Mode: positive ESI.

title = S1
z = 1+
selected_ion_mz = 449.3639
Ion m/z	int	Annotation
81.0705	21	C6H9+
95.0859	29	C7H11+
107.0859	18	C8H11+
109.1019	16	C8H13+
133.1012	14	C10H13+
145.1006	24
147.1169	16	C11H15+
159.1168	24	C12H15+
161.1323	15	C12H17+
367.3360	45
385.3457	44	C27H45O+ (loss of CH2O2 + H2O)
395.3307	41	C28H43O+ (loss of 3 H2O)
413.3406	100	C28H45O2+ (loss of 2 H2O)
431.3522	32	C28H47O3+ (loss of H2O)
-> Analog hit: cholestan-6-oxo-3,5-diol (LMST01010126) | CC(C)CCCC(C)C1CCC2C3CC(=O)C4(O)CC(O)CCC4(C)C3CCC12C | [M+H]+ | delta +30.0106 | +CH2O. Likely C28H48O4, observed as [M+H]+. The scaffold is a hypothesis. Elutes at 400 s.

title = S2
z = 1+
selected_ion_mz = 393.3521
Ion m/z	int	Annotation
69.0708	13	C5H9+
81.0705	12	C6H9+
83.0862	8	C6H11+
95.0861	13	C7H11+
105.0705	7	C8H9+
107.0861	9	C8H11+
145.1013	8	C11H13+
147.1166	7	C11H15+
157.1012	25	C12H13+
159.1171	24	C12H15+
171.1171	9	C13H15+
185.1326	7	C14H17+
197.1328	9	C15H17+ (loss of C14H28)
393.3519	100	precursor
-> Composition C29H45+; not identified further. Another ion of the same compound would help confirm this. Confidence 0.97. Elutes at 389 s.

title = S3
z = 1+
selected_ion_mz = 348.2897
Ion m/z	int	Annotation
57.0710	19	C4H9+
67.0553	3
71.0865	16	C5H11+
85.1018	5	C6H13+
95.0865	5	C7H11+
110.0608	100	C6H8NO+
215.0951	3
348.2913	75	precursor
-> Composition C22H38NO2+; not identified further. Confidence 0.98. Elutes at 398 s.

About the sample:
Source: Tabernaemontana coffeoides
Instrument: Q Exactive
This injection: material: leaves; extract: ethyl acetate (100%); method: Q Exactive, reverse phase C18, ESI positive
Dataset: sdiv ecometabolomics toydataset
